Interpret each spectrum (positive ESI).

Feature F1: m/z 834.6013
184.074 999
236.238 337 C16H30N+
86.097 204 C5H12N+
492.480 163 C32H62NO2+
91.930 134
264.269 114 C18H34N+
125.001 106 C2H6O4P+
59.061 54
237.241 52
185.079 46
82.066 30
816.583 29
60.082 28
224.238 27
254.249 21
Assignment: Level 3: PC 40:6 | C48H84NO8P | [M+H]+. tR 607 s.

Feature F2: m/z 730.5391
184.074 999
86.097 177 C5H12N+
125.000 102 C2H6O4P+
730.540 83 precursor
60.082 34
185.078 32
Assignment: Fragments are those of a phosphatidylcholine. Mass fits PC 32:2, C40H76NO8P, as [M+H]+. tR 656 s.

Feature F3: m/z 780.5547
184.074 999
86.097 186 C5H12N+
125.000 105 C2H6O4P+
780.556 70 precursor
60.082 37
185.078 29
Assignment: PC 36:5, C44H78NO8P, [M+H]+; phosphatidylcholine by its class-specific fragments. Sum composition; the individual chains are not resolved. tR 686 s.

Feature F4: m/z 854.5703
184.074 999
86.097 209 C5H12N+
125.000 115 C2H6O4P+
854.583 55 precursor
91.933 39
185.077 36
60.082 35
71.074 26
Assignment: phosphatidylcholine; PC 42:10; C50H80NO8P; [M+H]+. tR 604 s.

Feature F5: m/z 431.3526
167.071 999 C9H11O3+
431.353 739 precursor
151.076 288 C9H11O2+
165.092 202 C10H13O2+
71.086 168 C5H11+
57.071 159 C4H9+
207.102 150 C12H15O3+
193.087 121 C11H13O3+
85.102 110 C6H13+
165.055 99 C9H9O3+
95.086 83 C7H11+
177.092 78 C11H13O2+
189.092 76 C12H13O2+
168.074 75
137.060 72 C8H9O2+
81.071 69 C6H9+
69.071 68 C5H9+
179.071 60 C10H11O3+
Assignment: Ion formula C28H47O3+; adduct and structure open. tR 606 s.

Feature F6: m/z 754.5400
184.074 999
102.128 765 C6H16N+
86.097 183 C5H12N+
125.001 84 C2H6O4P+
754.539 70 precursor
60.082 60 C3H10N+
59.061 21
Assignment: Level 3: PC 34:4 | C42H76NO8P | [M+H]+. Only the total of carbons and double bonds is known. tR 645 s.

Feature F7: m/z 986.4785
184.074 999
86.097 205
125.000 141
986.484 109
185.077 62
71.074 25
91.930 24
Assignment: Unassigned. tR 614 s.

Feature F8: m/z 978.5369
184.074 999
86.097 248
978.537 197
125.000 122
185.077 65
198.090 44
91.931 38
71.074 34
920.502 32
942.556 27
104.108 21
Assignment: Unassigned. tR 622 s.

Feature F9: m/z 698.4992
119.086 999 C9H11+
413.327 226 C24H45O5+
547.400 162 C33H55O6+
135.081 122 C9H11O+
95.086 115 C7H11+
91.930 109
267.269 93 C18H35O+
111.045 79 C6H7O2+
107.086 76 C8H11+
57.071 74 C4H9+
97.102 73 C7H13+
85.102 71 C6H13+
71.086 71 C5H11+
129.055 66 C6H9O3+
81.071 63 C6H9+
109.102 59 C8H13+
83.086 59 C6H11+
529.385 53
Assignment: C42H68NO7+; most likely C42H64O7 as [M+NH4]+. No structure assigned. tR 628 s.
Ranked candidates for C42H64O7 [M+NH4]+: CCCCCCCCCCCCCCCCCC(=O)OCC(O)C1OC(c2ccc(C)c(C)c2)OC2COC(c3ccc(C)c(C)c3)OC21 0.47; none of these 0.53

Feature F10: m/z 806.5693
184.074 999
86.097 173 C5H12N+
125.000 101 C2H6O4P+
806.571 67 precursor
60.082 36
185.078 29
Assignment: phosphatidylcholine; PC 38:6; C46H80NO8P; [M+H]+. tR 679 s.

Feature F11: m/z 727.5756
184.074 999
86.097 173 C5H12N+
125.000 102 C2H6O4P+
102.128 98 C6H16N+
709.504 67
59.061 46 C2H7N2+
60.082 38
91.928 34
104.108 30
91.934 28
710.507 27
Assignment: [M+H]+ of SM 36:3;O2, C41H79N2O6P (rule-based lipid annotation). tR 651 s.

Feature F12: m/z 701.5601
184.074 999
86.097 166 C5H12N+
125.000 103 C2H6O4P+
185.077 34
60.082 33
701.562 33 precursor
Assignment: Fragments are those of a sphingomyelin. Mass fits SM 34:2;O2, C39H77N2O6P, as [M+H]+. tR 642 s.

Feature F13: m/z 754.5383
184.074 999
86.097 165 C5H12N+
74.097 138 C4H12N+
125.000 98 C2H6O4P+
754.541 70 precursor
91.928 40
60.082 33
91.934 33
Assignment: Fragments are those of a phosphatidylcholine. Mass fits PC 34:4, C42H76NO8P, as [M+H]+. tR 624 s.

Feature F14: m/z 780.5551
184.074 999
86.097 170 C5H12N+
125.000 105 C2H6O4P+
60.082 32
185.078 29
59.061 22
91.933 22
Assignment: Level 3: PC 36:5 | C44H78NO8P | [M+H]+. Sum composition; the individual chains are not resolved. tR 622 s.

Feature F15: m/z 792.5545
184.074 999
86.097 208 C5H12N+
125.000 107 C2H6O4P+
792.556 86 precursor
185.077 35
60.082 34
Assignment: Ion formula C45H79NO8P+; adduct and structure open. tR 663 s.

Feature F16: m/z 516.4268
355.285 999 C21H39O4+
57.071 633 C4H9+
327.254 537 C19H35O4+
127.112 456 C8H15O+
71.086 208 C5H11+
356.289 169
155.144 145 C10H19O+
85.102 113 C6H13+
95.086 113 C7H11+
81.071 109 C6H9+
109.102 95 C8H13+
67.055 89 C5H7+
328.257 79
91.930 62
58.074 26
137.133 25
128.115 25
Assignment: C29H58NO6+; most likely C29H54O6 as [M+NH4]+. No structure assigned. Likely class: Glycerolipids. tR 625 s.

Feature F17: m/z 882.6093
184.074 999
824.559 164 C49H79NO7P+
86.097 155 C5H12N+
125.000 77 C2H6O4P+
825.564 51
185.078 33
Assignment: C52H85NO8P+; most likely C52H84NO8P as [M+H]+. No structure assigned. tR 636 s.

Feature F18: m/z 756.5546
184.074 999
86.097 158 C5H12N+
88.113 142 C5H14N+
125.000 91 C2H6O4P+
756.555 80 precursor
60.082 36
185.078 24
Assignment: PC 34:3, C42H78NO8P, [M+H]+; phosphatidylcholine by its class-specific fragments. Sum composition; the individual chains are not resolved. tR 659 s.

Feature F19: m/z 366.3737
88.113 999 C5H14N+
366.374 509 precursor
69.071 227 C5H9+
83.086 211 C6H11+
97.102 169 C7H13+
349.346 149 C24H45O+
57.071 138 C4H9+
95.086 134 C7H11+
81.071 117 C6H9+
67.055 65 C5H7+
135.117 64 C10H15+
91.930 61
331.336 60 C24H43+
121.102 57 C9H13+
100.076 51 C5H10NO+
111.117 50 C8H15+
109.102 48 C8H13+
93.071 46 C7H9+
Assignment: Ion formula C24H48NO+; adduct and structure open. tR 618 s.

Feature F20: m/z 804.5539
184.074 999
86.097 210 C5H12N+
125.000 109 C2H6O4P+
804.558 80 precursor
60.082 44 C3H10N+
185.077 36
91.933 32
59.061 30
Assignment: Level 3: PC 38:7 | C46H78NO8P | [M+H]+. tR 605 s.

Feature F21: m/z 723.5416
723.543 999 precursor
540.477 728
664.469 438 C36H68NNaO6P+
146.982 426
86.097 414 C5H12N+
541.480 216
665.473 99
88.113 66 C5H14N+
71.074 52
59.061 43 C2H7N2+
60.053 30
280.264 19
500.483 17
540.415 16
67.055 15
Assignment: Lipid SM 34:2;O2 (C39H77N2O6P, [M+Na]+); chains and positions are not fixed. tR 629 s.

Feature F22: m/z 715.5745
184.074 999
86.097 149 C5H12N+
59.061 116 C2H7N2+
125.000 112 C2H6O4P+
73.029 46 C3H5O2+
715.572 44 precursor
185.077 22
Assignment: SM 35:2;O2, C40H79N2O6P, [M+H]+; sphingomyelin by its class-specific fragments. tR 690 s.

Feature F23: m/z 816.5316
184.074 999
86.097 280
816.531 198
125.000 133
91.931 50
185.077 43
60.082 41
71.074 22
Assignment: Not annotated. tR 605 s.

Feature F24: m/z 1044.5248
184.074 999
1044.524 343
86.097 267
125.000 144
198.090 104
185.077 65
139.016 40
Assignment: Unassigned. tR 632 s.

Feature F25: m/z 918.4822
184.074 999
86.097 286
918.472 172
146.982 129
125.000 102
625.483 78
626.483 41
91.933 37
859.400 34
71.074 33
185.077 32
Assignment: Unknown. tR 656 s.

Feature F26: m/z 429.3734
165.092 999 C10H13O2+
429.374 676 precursor
163.112 198 C11H15O+
71.086 130 C5H11+
177.092 121 C11H13O2+
205.123 120 C13H17O2+
191.107 120 C12H15O2+
57.071 110 C4H9+
149.097 110 C10H13O+
166.095 79
85.102 70 C6H13+
81.071 61 C6H9+
219.139 54 C14H19O2+
95.086 51 C7H11+
175.112 49 C12H15O+
109.102 40
137.096 36
201.128 35
Assignment: Ion formula C29H49O2+; adduct and structure open. tR 601 s.

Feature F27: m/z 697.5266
697.528 999 precursor
514.460 593
146.982 532
86.097 531 C5H12N+
59.061 492 C2H7N2+
638.455 417 C34H66NNaO6P+
91.930 229
515.464 95
639.458 70
119.086 53 C9H11+
598.280 53
546.576 48
152.155 44
91.935 42
Assignment: Lipid SM 32:1;O2 (C37H75N2O6P, [M+Na]+); chains and positions are not fixed. tR 615 s.

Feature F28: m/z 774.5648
184.074 999
86.097 189 C5H12N+
774.572 115 precursor
125.000 92 C2H6O4P+
91.930 64
60.082 42 C3H10N+
Assignment: Ion formula C42H81NO9P+; adduct and structure open. Likely class: Glycerophospholipids. tR 637 s.

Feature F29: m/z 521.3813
521.383 999 precursor
57.071 139 C4H9+
127.112 99 C8H15O+
355.284 92
377.267 75 C21H38NaO4+
327.255 50
57.932 45
349.236 36 C19H34NaO4+
71.087 36 C5H11+
109.102 29 C8H13+
91.931 28
155.144 27 C10H19O+
67.055 26 C5H7+
81.071 26 C6H9+
95.086 23 C7H11+
59.061 23
85.102 17 C6H13+
57.929 9
Assignment: C29H54NaO6+; most likely C29H54O6 as [M+Na]+. No structure assigned. tR 635 s.

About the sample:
Source: Homo sapiens
Mass spectrometer: Q-Exactive
Preparation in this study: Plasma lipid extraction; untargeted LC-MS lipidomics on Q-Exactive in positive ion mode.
Method: positive mode LC-MS, Q-Exactive
Clinical group: early-stage lung cancer
Material: plasma
Study: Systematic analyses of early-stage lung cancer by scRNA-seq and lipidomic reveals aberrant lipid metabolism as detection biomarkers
